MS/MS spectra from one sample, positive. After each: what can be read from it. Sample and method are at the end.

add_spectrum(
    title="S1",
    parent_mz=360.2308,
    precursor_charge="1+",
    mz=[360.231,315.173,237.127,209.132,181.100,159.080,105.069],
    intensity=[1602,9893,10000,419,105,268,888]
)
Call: The ion is C25H30NO+. Likely class: Benzene and substituted derivatives. (p = 1.00). RT 9.0 min.
Peak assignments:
- 360.231: C25H30NO+ (precursor)
- 315.173: C23H23O+
- 237.127: C17H17O+
- 209.132: C16H17+
- 105.069: C8H9+

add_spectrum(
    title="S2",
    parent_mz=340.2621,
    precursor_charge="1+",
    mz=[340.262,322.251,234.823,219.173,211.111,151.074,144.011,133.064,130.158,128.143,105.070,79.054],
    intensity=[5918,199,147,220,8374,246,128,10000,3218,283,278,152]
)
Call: C23H34NO+; most likely C23H33NO as [M+H]+. No structure assigned. (p = 0.73). RT 9.2 min.
Peak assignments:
- 340.262: C23H34NO+ (precursor)
- 211.111: C15H15O+
- 133.064: C9H9O+
- 130.158: C8H20N+

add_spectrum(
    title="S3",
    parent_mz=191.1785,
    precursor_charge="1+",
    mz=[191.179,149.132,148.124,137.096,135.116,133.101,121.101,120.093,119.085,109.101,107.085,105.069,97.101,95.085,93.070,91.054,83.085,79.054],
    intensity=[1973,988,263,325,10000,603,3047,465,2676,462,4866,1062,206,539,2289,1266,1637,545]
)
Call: The ion is C14H23+. Possibly formed in the source. (p = 1.00). RT 9.6 min.
Peak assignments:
- 191.179: C14H23+ (precursor)
- 149.132: C11H17+
- 135.116: C10H15+
- 133.101: C10H13+
- 121.101: C9H13+
- 119.085: C9H11+
- 109.101: C8H13+
- 107.085: C8H11+
- 105.069: C8H9+
- 95.085: C7H11+
- 93.070: C7H9+
- 91.054: C7H7+
- 83.085: C6H11+
- 79.054: C6H7+

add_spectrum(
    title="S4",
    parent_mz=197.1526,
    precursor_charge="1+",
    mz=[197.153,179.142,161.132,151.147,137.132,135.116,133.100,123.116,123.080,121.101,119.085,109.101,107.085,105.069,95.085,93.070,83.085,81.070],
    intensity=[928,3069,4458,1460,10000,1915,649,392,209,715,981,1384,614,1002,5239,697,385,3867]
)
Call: The ion is C12H21O2+. (p = 1.00). RT 9.4 min.
Peak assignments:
- 197.153: C12H21O2+ (precursor)
- 179.142: C12H19O+
- 161.132: C12H17+
- 151.147: C11H19+
- 137.132: C10H17+
- 135.116: C10H15+
- 133.100: C10H13+
- 121.101: C9H13+
- 119.085: C9H11+
- 109.101: C8H13+
- 107.085: C8H11+
- 105.069: C8H9+
- 95.085: C7H11+
- 93.070: C7H9+
- 81.070: C6H9+

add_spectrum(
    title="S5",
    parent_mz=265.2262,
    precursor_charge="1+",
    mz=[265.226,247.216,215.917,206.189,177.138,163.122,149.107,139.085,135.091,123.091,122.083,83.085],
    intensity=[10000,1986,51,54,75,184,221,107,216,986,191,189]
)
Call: C16H29N2O+; most likely C16H28N2O as [M+H]+. No structure assigned. (p = 0.77). RT 9.1 min.
Peak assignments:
- 265.226: C16H29N2O+ (precursor)
- 247.216: C16H27N2+
- 163.122: C10H15N2+
- 149.107: C9H13N2+
- 139.085: C7H11N2O+
- 135.091: C8H11N2+
- 123.091: C7H11N2+
- 83.085: C6H11+

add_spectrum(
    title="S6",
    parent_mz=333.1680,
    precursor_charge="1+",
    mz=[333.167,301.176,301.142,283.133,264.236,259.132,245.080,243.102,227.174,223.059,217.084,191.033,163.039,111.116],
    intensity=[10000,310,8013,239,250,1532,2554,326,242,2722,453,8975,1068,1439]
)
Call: Best ion formula, uncertain: C19H25O5+. (p = 0.81). RT 9.5 min.
Peak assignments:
- 333.167: C19H25O5+ (precursor)
- 301.142: C18H21O4+
- 259.132: C16H19O3+
- 245.080: C14H13O4+
- 223.059: C11H11O5+
- 217.084: C13H13O3+
- 191.033: C10H7O4+
- 163.039: C9H7O3+
- 111.116: C8H15+

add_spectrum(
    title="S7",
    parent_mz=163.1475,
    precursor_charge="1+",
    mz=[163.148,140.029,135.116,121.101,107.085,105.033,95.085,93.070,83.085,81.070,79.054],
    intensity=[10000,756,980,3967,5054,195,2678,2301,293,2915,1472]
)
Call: The ion is C12H19+. Possibly formed in the source. (p = 1.00). RT 9.1 min.
Peak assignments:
- 163.148: C12H19+ (precursor)
- 135.116: C10H15+
- 121.101: C9H13+
- 107.085: C8H11+
- 95.085: C7H11+
- 93.070: C7H9+
- 83.085: C6H11+
- 81.070: C6H9+
- 79.054: C6H7+

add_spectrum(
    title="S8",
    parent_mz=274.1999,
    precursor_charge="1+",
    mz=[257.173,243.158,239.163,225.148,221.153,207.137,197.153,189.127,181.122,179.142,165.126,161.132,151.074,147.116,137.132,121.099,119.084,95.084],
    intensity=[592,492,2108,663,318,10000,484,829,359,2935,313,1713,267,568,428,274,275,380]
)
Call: The ion is C14H28NO4+. (p = 1.00). RT 9.5 min.
Peak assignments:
- 257.173: C14H25O4+
- 243.158: C13H23O4+
- 239.163: C14H23O3+
- 225.148: C13H21O3+
- 207.137: C13H19O2+
- 197.153: C12H21O2+
- 189.127: C13H17O+
- 179.142: C12H19O+
- 161.132: C12H17+
- 147.116: C11H15+
- 137.132: C10H17+

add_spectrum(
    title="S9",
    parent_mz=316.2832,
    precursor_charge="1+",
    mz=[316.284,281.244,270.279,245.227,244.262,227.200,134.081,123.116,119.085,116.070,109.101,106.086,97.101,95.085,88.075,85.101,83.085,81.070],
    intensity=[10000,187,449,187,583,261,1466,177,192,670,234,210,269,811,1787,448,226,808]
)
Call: The ion is C18H38NO3+. (p = 0.96). RT 9.5 min.
Peak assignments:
- 316.284: C18H38NO3+ (precursor)
- 244.262: C15H34NO+
- 227.200: C14H27O2+
- 134.081: C5H12NO3+
- 123.116: C9H15+
- 119.085: C9H11+
- 116.070: C5H10NO2+
- 109.101: C8H13+
- 106.086: C4H12NO2+
- 97.101: C7H13+
- 95.085: C7H11+
- 88.075: C4H10NO+
- 85.101: C6H13+
- 83.085: C6H11+
- 81.070: C6H9+

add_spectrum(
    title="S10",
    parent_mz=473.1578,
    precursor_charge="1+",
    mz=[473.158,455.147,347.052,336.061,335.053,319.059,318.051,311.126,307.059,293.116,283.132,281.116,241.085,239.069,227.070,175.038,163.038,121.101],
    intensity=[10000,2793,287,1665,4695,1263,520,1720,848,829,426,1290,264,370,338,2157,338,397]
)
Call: The ion is C28H25O7+. (p = 0.97). RT 9.1 min.
Peak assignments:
- 473.158: C28H25O7+ (precursor)
- 455.147: C28H23O6+
- 336.061: C19H12O6+•
- 335.053: C19H11O6+
- 319.059: C19H11O5+
- 318.051: C19H10O5+•
- 311.126: C19H19O4+
- 307.059: C18H11O5+
- 293.116: C19H17O3+
- 283.132: C18H19O3+
- 281.116: C18H17O3+
- 241.085: C15H13O3+
- 239.069: C15H11O3+
- 175.038: C10H7O3+
- 163.038: C9H7O3+
- 121.101: C9H13+

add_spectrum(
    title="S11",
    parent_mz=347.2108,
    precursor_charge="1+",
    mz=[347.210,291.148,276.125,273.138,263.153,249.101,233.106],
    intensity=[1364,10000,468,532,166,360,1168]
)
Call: C23H27N2O+; most likely C23H26N2O as [M+H]+. No structure assigned. (p = 0.75). RT 9.1 min.
Peak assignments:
- 347.210: C23H27N2O+ (precursor)
- 291.148: C19H19N2O+
- 273.138: C19H17N2+
- 233.106: C16H13N2+

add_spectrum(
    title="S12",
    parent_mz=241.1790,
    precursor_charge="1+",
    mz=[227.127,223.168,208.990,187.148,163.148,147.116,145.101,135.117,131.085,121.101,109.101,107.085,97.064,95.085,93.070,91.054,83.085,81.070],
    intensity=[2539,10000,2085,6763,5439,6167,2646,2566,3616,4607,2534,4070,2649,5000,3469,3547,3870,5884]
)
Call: Level 3: related to the [M+H-H2O]+ ion of Brassylic acid, O=C(O)CCCCCCCCCCCC(=O)O, with +CH2 (+14.0157 Da). That gives C14H25O3+. The formula is firmer than the structure. RT 9.1 min.
Peak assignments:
- 223.168: C14H23O2+
- 187.148: C14H19+
- 163.148: C12H19+
- 147.116: C11H15+
- 145.101: C11H13+
- 135.117: C10H15+
- 131.085: C10H11+
- 121.101: C9H13+
- 109.101: C8H13+
- 107.085: C8H11+
- 97.064: C6H9O+
- 95.085: C7H11+
- 93.070: C7H9+
- 91.054: C7H7+
- 83.085: C6H11+
- 81.070: C6H9+

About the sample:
Source given for the study: environmental samples
Acquired on: Q Exactive
Setting: Amazon rain-forest soil
Method: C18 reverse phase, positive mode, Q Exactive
Material: soil dissolved organic matter
Extract: solid phase extraction (PPL), methanol
Dataset: Soil DOM
